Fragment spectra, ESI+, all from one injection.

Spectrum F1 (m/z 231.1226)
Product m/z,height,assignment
231.122,819,C11H19O5+ (precursor)
214.144,65,
213.112,447,C11H17O4+ loss of H2O
184.169,85,
175.096,999,C8H15O4+ loss of C3H4O
157.086,303,C8H13O3+ loss of C3H6O2
139.075,94,C8H11O2+ loss of C3H8O3
129.091,134,C7H13O2+
111.080,596,C7H11O+
95.085,58,C7H11+
83.085,959,C6H11+
69.070,117,C5H9+
57.034,116,C3H5O+
55.055,129,C4H7+
Assignment: Ion formula C11H19O5+; adduct and structure open. (p = 1.00). Retention 2.8 min.

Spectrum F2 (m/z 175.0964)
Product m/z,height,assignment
175.097,594,C8H15O4+ (precursor)
157.086,191,C8H13O3+ loss of H2O
147.080,26,
139.075,72,C8H11O2+ loss of 2 H2O
129.091,135,C7H13O2+ loss of CH2O2
125.002,68,
112.084,27,
111.080,568,C7H11O+ loss of CH2O2 + H2O
87.080,24,
87.044,43,C4H7O2+ loss of C4H8O2
84.089,43,
83.085,999,C6H11+ loss of C2H4O4
69.070,128,C5H9+
55.055,123,C4H7+
Assignment: Ion formula C8H15O4+; adduct and structure open. Likely class: Fatty Acyls. (p = 1.00). Retention 2.8 min.

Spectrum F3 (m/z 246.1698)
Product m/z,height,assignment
246.170,736,C12H24NO4+ (precursor)
229.143,121,C12H21O4+ loss of NH3
228.159,271,C12H22NO3+ loss of H2O
228.123,306,
227.139,171,
209.128,271,
200.128,235,C10H18NO3+ loss of C2H6O
189.112,371,C9H17O4+ loss of C3H7N
182.117,308,C10H16NO2+ loss of C2H8O2
154.122,999,C9H16NO+ loss of C3H8O3
125.096,179,C8H13O+
109.101,257,C8H13+
97.101,103,C7H13+
56.050,158,C3H6N+
Assignment: Ion formula C12H24NO4+; adduct and structure open. (p = 0.99). Retention 2.8 min.

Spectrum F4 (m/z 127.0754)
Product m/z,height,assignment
127.075,178,C7H11O2+ (precursor)
109.101,88,
109.065,74,C7H9O+ loss of H2O
109.028,80,
99.080,52,C6H11O+ loss of CO
99.044,39,
85.065,42,C5H9O+ loss of C2H2O
84.052,42,
83.049,999,C5H7O+ loss of C2H4O
82.065,60,
81.070,170,C6H9+ loss of CH2O2
81.034,39,
71.049,47,C4H7O+ loss of C3H4O
67.054,37,
Assignment: Ion formula C7H11O2+; adduct and structure open. (p = 1.00). Retention 2.8 min.
Chance of each structure for C7H10O2 [M+H]+: 0.08 5-methyl-3-oxohex-4-enal, CC(C)=CC(=O)CC=O; 0.08 ethenyl 3-methylbut-2-enoate, C=COC(=O)C=C(C)C; 0.84 something else

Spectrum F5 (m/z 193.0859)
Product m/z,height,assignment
193.086,228,C11H13O3+ (precursor)
175.111,118,
162.063,69,
161.060,999,C10H9O2+ loss of CH4O
157.101,65,
147.117,208,
147.080,51,C10H11O+ loss of CH2O2
135.080,53,C9H11O+ loss of C2H2O2
133.101,108,
133.065,450,C9H9O+ loss of C2H4O2
119.085,67,C9H11+ loss of C2H2O3
119.049,42,C8H7O+ loss of C3H6O2
107.085,68,C8H11+ loss of C3H2O3
105.070,337,C8H9+ loss of C3H4O3
Assignment: Ion formula C11H13O3+; adduct and structure open. (p = 1.00). Retention 2.8 min.

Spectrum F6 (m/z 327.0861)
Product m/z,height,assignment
327.086,659,C18H15O6+ (precursor)
309.076,70,C18H13O5+ loss of H2O
217.049,85,C12H9O4+
205.050,167,C11H9O4+
189.055,100,C11H9O3+
177.055,106,C10H9O3+
176.042,65,
175.039,999,C10H7O3+
165.054,38,
163.039,129,C9H7O3+
147.044,134,C9H7O2+
133.086,181,
123.044,135,C7H7O2+
89.060,335,
Assignment: Ion formula C18H15O6+; adduct and structure open. Likely class: Flavonoids. (p = 1.00). Retention 2.9 min.

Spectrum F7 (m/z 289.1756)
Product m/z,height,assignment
271.165,155,C13H23N2O4+ loss of H2O
246.170,495,C12H24NO4+ loss of HNCO
229.143,89,C12H21O4+ loss of CH4N2O
228.159,202,C12H22NO3+ loss of CH3NO2
199.133,81,C11H19O3+ loss of C2H6N2O2
172.133,102,C9H18NO2+
154.123,999,C9H16NO+
139.039,125,C7H7O3+
137.096,114,C9H13O+
135.044,162,C8H7O2+
127.039,75,C6H7O3+
123.044,82,C7H7O2+
109.101,156,C8H13+
56.050,85,C3H6N+
Assignment: Ion C13H25N2O5+, likely [M+H]+ of C13H24N2O5; structure open. (p = 0.88). Retention 2.9 min.

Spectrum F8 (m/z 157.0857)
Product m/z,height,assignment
157.086,52,C8H13O3+ (precursor)
139.075,79,C8H11O2+ loss of H2O
125.002,89,
111.080,137,C7H11O+ loss of CH2O2
97.065,86,C6H9O+ loss of C2H4O2
95.085,39,
93.070,69,C7H9+ loss of CH2O2 + H2O
87.080,41,C5H11O+ loss of C3H2O2
84.089,50,
83.085,999,C6H11+ loss of C2H2O3
69.070,319,C5H9+ loss of C3H4O3
67.054,33,
55.055,412,C4H7+
55.018,54,C3H3O+
Assignment: Ion formula C8H13O3+; adduct and structure open. (p = 1.00) Co-elutes with F2, which gives this ion as a fragment: possibly formed in the source. Retention 2.9 min.

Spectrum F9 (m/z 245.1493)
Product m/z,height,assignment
245.150,485,C11H21N2O4+ (precursor)
228.123,113,C11H18NO4+ loss of NH3
227.139,677,C11H19N2O3+ loss of H2O
209.128,999,C11H17N2O2+ loss of 2 H2O
200.128,113,C10H18NO3+ loss of CH3NO
189.112,163,C9H17O4+ loss of C2H4N2
184.133,141,C10H18NO2+ loss of CH3NO2
182.118,135,C10H16NO2+ loss of CH5NO2
166.122,131,C10H16NO+ loss of CH5NO3
158.117,100,C8H16NO2+ loss of C3H5NO2
140.107,135,C8H14NO+
125.096,93,C8H13O+
97.100,61,
86.095,73,
Assignment: Ion formula C11H21N2O4+; adduct and structure open. (p = 0.99). Retention 2.9 min.

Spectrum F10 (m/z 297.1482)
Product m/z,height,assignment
279.138,730,C19H19O2+ loss of H2O
256.064,129,
237.091,345,C16H13O2+ loss of C3H8O
236.164,133,
233.047,340,
225.091,142,C15H13O2+ loss of C4H8O
215.037,338,
211.075,286,C14H11O2+ loss of C5H10O
199.075,209,C13H11O2+ loss of C6H10O
177.091,168,C11H13O2+
133.065,999,C9H9O+
132.057,286,C9H8O+•
131.049,578,C9H7O+
107.049,515,C7H7O+
Assignment: Ion formula C19H21O3+; adduct and structure open. (p = 1.00). Retention 2.9 min.

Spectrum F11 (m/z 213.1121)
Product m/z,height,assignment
213.112,999,C11H17O4+ (precursor)
195.102,422,C11H15O3+ loss of H2O
175.096,204,C8H15O4+ loss of C3H2
167.070,997,C9H11O3+ loss of C2H6O
163.075,394,C10H11O2+ loss of CH6O2
155.107,226,C9H15O2+ loss of C2H2O2
153.091,294,C9H13O2+ loss of C2H4O2
135.080,274,C9H11O+ loss of C2H6O3
111.080,240,C7H11O+
107.085,192,C8H11+
107.049,323,C7H7O+
95.085,203,C7H11+
93.070,208,C7H9+
83.085,280,C6H11+
Assignment: Ion formula C11H17O4+; adduct and structure open. (p = 1.00). Retention 2.9 min.

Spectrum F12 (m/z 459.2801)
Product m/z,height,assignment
459.280,30,C20H43O11+ (precursor)
177.112,153,C8H17O4+
134.089,25,
133.086,578,C6H13O3+
131.070,24,C6H11O3+
90.063,25,
89.060,999,C4H9O2+
87.044,72,C4H7O2+
Assignment: Tentative: decaethylene glycol (C20H42O11, [M+H]+), O(CCOCCO)CCOCCOCCOCCOCCOCCOCCOCCO, or a close isomer. Retention 3.0 min.

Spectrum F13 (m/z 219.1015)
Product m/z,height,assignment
219.101,999,C13H15O3+ (precursor)
201.091,242,C13H13O2+ loss of H2O
191.107,62,C12H15O2+ loss of CO
190.094,45,
189.091,607,C12H13O2+ loss of CH2O
186.067,45,
175.075,66,C11H11O2+ loss of C2H4O
174.067,174,C11H10O2+•
169.065,60,C12H9O+ loss of CH6O2
159.080,175,C11H11O+ loss of C2H4O2
157.065,76,C11H9O+ loss of C2H6O2
141.070,61,C11H9+ loss of C2H6O3
131.085,114,C10H11+ loss of C3H4O3
129.070,45,C10H9+ loss of C3H6O3
Assignment: Ion formula C13H15O3+; adduct and structure open. (p = 1.00). Retention 3.0 min.

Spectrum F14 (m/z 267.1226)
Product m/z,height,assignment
267.124,62,C14H19O5+ (precursor)
250.115,89,
249.147,69,
249.112,999,C14H17O4+ loss of H2O
231.137,31,
231.102,53,C14H15O3+ loss of 2 H2O
221.117,34,
219.101,42,C13H15O3+ loss of CH4O2
204.078,51,
189.091,65,C12H13O2+ loss of C2H6O3
187.075,124,C12H11O2+ loss of C2H8O3
161.096,42,C11H13O+
159.080,115,C11H11O+
131.086,52,C10H11+
Assignment: Ion C14H19O5+, likely [M+H]+ of C14H18O5; structure open. (p = 0.94). Retention 3.0 min.

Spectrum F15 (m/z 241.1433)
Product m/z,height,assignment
241.142,127,C13H21O4+ (precursor)
223.132,207,C13H19O3+ loss of H2O
205.122,163,C13H17O2+ loss of 2 H2O
181.122,115,C11H17O2+ loss of C2H4O2
165.091,91,C10H13O2+ loss of C3H8O2
163.111,144,C11H15O+ loss of C2H6O3
125.096,400,C8H13O+
123.080,117,C8H11O+
109.065,95,C7H9O+
107.085,294,C8H11+
99.044,999,C5H7O2+
97.065,87,C6H9O+
95.049,112,C6H7O+
71.049,160,C4H7O+
Assignment: Ion C13H21O4+, likely [M+H]+ of C13H20O4; structure open. (p = 0.83). Retention 3.0 min.

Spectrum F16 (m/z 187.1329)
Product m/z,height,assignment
169.087,39,
159.080,77,
151.075,54,
142.094,56,
141.091,999,C8H13O2+ loss of C2H6O
131.086,49,
123.080,334,C8H11O+ loss of C2H8O2
97.065,668,C6H9O+ loss of C4H10O2
95.086,187,C7H11+ loss of C3H8O3
88.021,43,
85.065,32,
81.070,180,C6H9+
79.054,33,
67.054,32,
Assignment: Ion formula C10H19O3+; adduct and structure open. (p = 1.00). Retention 3.0 min.

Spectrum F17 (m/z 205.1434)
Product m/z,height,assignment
187.133,30,
187.112,21,
173.060,133,
163.112,26,
145.101,39,
145.065,121,
142.094,47,
141.091,999,C8H13O2+ loss of C2H8O2
123.080,130,C8H11O+ loss of C2H10O3
117.070,44,C9H9+ loss of CH12O4
97.065,483,C6H9O+
95.086,94,C7H11+
81.070,70,C6H9+
Assignment: Ion C10H21O4+, likely [M+H]+ of C10H20O4; structure open. (p = 0.97). Retention 3.0 min.

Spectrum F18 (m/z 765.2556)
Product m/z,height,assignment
765.256,999,C34H46NaO18+ (precursor)
604.208,57,
603.204,316,C28H36NaO13+
602.198,30,
601.190,31,C28H34NaO13+
587.176,10,
573.190,10,
449.140,24,C20H26NaO10+
441.151,39,C22H26NaO8+
440.145,34,C22H25NaO8+•
309.095,14,
249.112,38,
185.042,47,C6H10NaO5+
181.050,13,
Assignment: Putatively Eleutheroside E (C34H46O18, [M+Na]+): COc1cc(C2OCC3C(c4cc(OC)c(OC5OC(CO)C(O)C(O)C5O)c(OC)c4)OCC23)cc(OC)c1OC1OC(CO)C(O)C(O)C1O Regioisomers cannot be ruled out by MS2. Retention 3.0 min.

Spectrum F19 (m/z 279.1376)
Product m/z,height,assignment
279.138,999,C19H19O2+ (precursor)
261.128,42,C19H17O+ loss of H2O
238.095,53,
237.091,414,C16H13O2+ loss of C3H6
226.094,38,
225.091,456,C15H13O2+ loss of C4H6
223.075,53,C15H11O2+ loss of C4H8
212.078,36,
211.075,435,C14H11O2+ loss of C5H8
199.075,82,C13H11O2+ loss of C6H8
135.080,62,C9H11O+
131.049,67,C9H7O+
117.070,60,C9H9+
107.049,77,C7H7O+
Assignment: Ion formula C19H19O2+; adduct and structure open. (p = 0.96). Retention 3.0 min.

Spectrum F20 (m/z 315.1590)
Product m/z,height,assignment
297.148,79,C19H21O3+ loss of H2O
280.141,120,
279.138,999,C19H19O2+ loss of 2 H2O
241.086,87,C15H13O3+ loss of C4H10O
237.091,214,C16H13O2+ loss of C3H10O2
225.091,247,C15H13O2+ loss of C4H10O2
212.078,61,
211.075,588,C14H11O2+
199.075,81,C13H11O2+
161.096,53,C11H13O+
149.060,509,C9H9O2+
131.049,81,C9H7O+
107.049,66,C7H7O+
105.033,70,C7H5O+
Assignment: Ion formula C19H23O4+; adduct and structure open. (p = 1.00). Retention 3.0 min.

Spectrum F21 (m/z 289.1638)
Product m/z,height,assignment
253.143,562,C14H21O4+ loss of 2 H2O
235.132,779,C14H19O3+ loss of 3 H2O
217.122,999,C14H17O2+ loss of H8O4
211.133,437,C12H19O3+ loss of C2H6O3
207.138,271,C13H19O2+ loss of CH6O4
199.133,233,C11H19O3+ loss of C3H6O3
199.112,280,C14H15O+ loss of H10O5
193.122,364,C12H17O2+ loss of C2H8O4
175.111,267,C12H15O+
147.117,335,C11H15+
139.075,239,C8H11O2+
121.065,507,C8H9O+
109.065,227,C7H9O+
97.065,238,C6H9O+
Assignment: Ion C14H25O6+, likely [M+H]+ of C14H24O6; structure open. (p = 0.97). Retention 3.0 min.
Chance of each structure for C14H24O6 [M+H]+: 0.30 3,10-dihydroxy-4,9-dimethyldodec-6-enedioic acid, CC(CC=CCC(C)C(O)CC(=O)O)C(O)CC(=O)O; 0.70 something else

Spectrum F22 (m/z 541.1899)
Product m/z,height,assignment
541.190,999,C23H34NaO13+ (precursor)
523.273,84,
481.167,52,C21H30NaO11+ loss of C2H4O2
479.188,99,C22H32NaO10+ loss of CH2O3
397.147,42,C17H26NaO9+
329.084,106,C12H18NaO9+
267.083,25,C11H16NaO6+
235.094,38,C11H16NaO4+
234.086,48,C11H15NaO4+•
219.101,123,C13H15O3+
217.083,24,C11H14NaO3+
185.042,33,C6H10NaO5+
181.049,47,C9H9O4+
151.039,64,C8H7O3+
Assignment: Ion C23H34NaO13+, likely [M+Na]+ of C23H34O13; structure open. Likely class: Saccharolipids. (p = 0.99). Retention 3.0 min.

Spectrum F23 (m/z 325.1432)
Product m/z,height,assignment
325.140,307,C20H21O4+ (precursor)
307.132,999,C20H19O3+ loss of H2O
297.148,642,C19H21O3+ loss of CO
269.081,246,C16H13O4+ loss of C4H8
241.086,539,C15H13O3+ loss of C5H8O
229.084,136,
201.091,168,C13H13O2+
190.099,228,C12H14O2+•
189.091,206,C12H13O2+
181.050,308,C9H9O4+
175.075,268,C11H11O2+
137.060,202,C8H9O2+
117.070,162,C9H9+
107.049,173,C7H7O+
Assignment: Ion formula C20H21O4+; adduct and structure open. (p = 0.93). Retention 3.0 min.

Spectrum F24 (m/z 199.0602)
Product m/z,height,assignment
181.086,83,
176.013,97,
158.003,90,
155.070,370,C8H11O3+ loss of CO2
146.961,79,
140.047,999,C7H8O3+•
139.112,345,
135.080,70,
128.951,75,
125.002,156,
123.044,222,C7H7O2+ loss of C2H4O3
95.049,224,C6H7O+
91.054,97,C7H7+
61.040,143,
Assignment: Ion C9H11O5+, likely [M+H]+ of C9H10O5; structure open. Likely class: Benzene and substituted derivatives. (p = 0.98). Retention 3.0 min.
Chance of each structure for C9H10O5 [M+H]+: 0.30 Syringic acid, COc1cc(C(=O)O)cc(OC)c1O; 0.24 3-Hydroxy-4,5-dimethoxybenzoic acid, COc1cc(C(=O)O)cc(O)c1OC; 0.46 something else

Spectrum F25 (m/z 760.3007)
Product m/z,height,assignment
401.159,140,C22H25O7+
383.148,83,C22H23O6+
330.109,71,
265.107,430,C14H17O5+
247.096,73,C14H15O4+
235.096,244,C13H15O4+
217.086,266,C13H13O3+
206.089,75,
205.086,999,C12H13O3+
203.070,46,C12H11O3+
190.062,91,
173.060,320,C11H9O2+
167.070,231,C9H11O3+
85.028,42,C4H5O2+
Assignment: [M+NH4]+, C34H46O18, COc1cc(C2OCC3C(c4cc(OC)c(OC5OC(CO)C(O)C(O)C5O)c(OC)c4)OCC23)cc(OC)c1OC1OC(CO)C(O)C(O)C1O, Eleutheroside E [level 2] No standard was run, so an isomer is possible. Class: Lignan glycosides. Retention 3.1 min.

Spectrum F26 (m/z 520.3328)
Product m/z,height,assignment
520.334,22,C22H50NO12+ (precursor)
503.306,151,C22H47O12+ loss of NH3
221.138,41,C10H21O5+ from *CCOCCOCCOCCOCCO
177.112,221,C8H17O4+ from *CCOCCOCCOCCO
175.096,20,C8H15O4+
134.089,20,
133.086,647,C6H13O3+ from *CCOCCOCCO
131.070,33,C6H11O3+
89.060,999,C4H9O2+ from *CCOCCO
87.044,85,C4H7O2+
Assignment: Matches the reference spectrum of undecaethylene glycol. Formula C22H46O12, ion [M+NH4]+, structure OCCOCCOCCOCCOCCOCCOCCOCCOCCOCCOCCO. Retention 3.1 min.

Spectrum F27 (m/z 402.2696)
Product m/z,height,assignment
386.247,47,
385.243,406,C17H37O9+ loss of NH3
384.151,57,
331.113,77,
177.112,193,C8H17O4+
167.070,62,C9H11O3+
147.101,405,C7H15O3+
133.086,586,C6H13O3+
113.071,195,
103.075,999,C5H11O2+
89.060,811,C4H9O2+
87.044,55,C4H7O2+
70.065,201,
59.049,724,C3H7O+
Assignment: Ion formula C17H40NO9+; adduct and structure open. Likely class: Organooxygen compounds. (p = 1.00). Retention 3.1 min.

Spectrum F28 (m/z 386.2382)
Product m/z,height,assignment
369.211,88,C16H33O9+ loss of NH3
177.112,28,
133.086,111,C6H13O3+
103.075,47,C5H11O2+
103.039,26,
89.060,173,C4H9O2+
88.047,23,
87.044,999,C4H7O2+
59.049,49,C3H7O+
Assignment: Ion C16H36NO9+, likely [M+NH4]+ of C16H32O9; structure open. (p = 0.99). Retention 3.1 min.
Chance of each structure for C16H32O9 [M+NH4]+: 0.07 CC(=O)OCCOCCOCCOCCOCCOCCOCCO (in silico); 0.03 COC(=O)CCOCCOCCOCCOCCOCCOCCO; 0.90 something else

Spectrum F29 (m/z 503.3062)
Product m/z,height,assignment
221.138,21,C10H21O5+ from *CCOCCOCCOCCOCCO
177.112,158,C8H17O4+ from *CCOCCOCCOCCO
133.086,599,C6H13O3+ from *CCOCCOCCO
131.070,28,C6H11O3+
90.063,22,
89.060,999,C4H9O2+ from *CCOCCO
87.044,89,C4H7O2+
Assignment: undecaethylene glycol, C22H46O12, [M+H]+, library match (level 2). SMILES OCCOCCOCCOCCOCCOCCOCCOCCOCCOCCOCCO Possibly an in-source product of F26. Retention 3.1 min.

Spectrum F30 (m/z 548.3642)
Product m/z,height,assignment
548.364,221,C24H54NO12+ (precursor)
504.310,33,
503.306,237,C22H47O12+ loss of C2H7N
283.175,30,
221.138,56,C10H21O5+
177.112,303,C8H17O4+
175.096,25,
134.089,27,
133.086,791,C6H13O3+
131.070,43,C6H11O3+
107.070,25,
90.063,21,
89.060,999,C4H9O2+
87.044,85,C4H7O2+
Assignment: Ion C24H54NO12+, likely [M+NH4]+ of C24H50O12; structure open. Likely class: Organooxygen compounds. (p = 0.94). Retention 3.1 min.
Chance of each structure for C24H50O12 [M+NH4]+: 0.13 CCOCCOCCOCCOCCOCCOCCOCCOCCOCCOCCOCCO (in silico); 0.87 something else

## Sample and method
Source given for the study: built environment
MS platform: Q Exactive
Setting: teaching building
Material: metal surface swab
Surface location: stair_handrail
Extract: 50% ethanol
Method: C18 positive ESI Q Exactive Plus
Project: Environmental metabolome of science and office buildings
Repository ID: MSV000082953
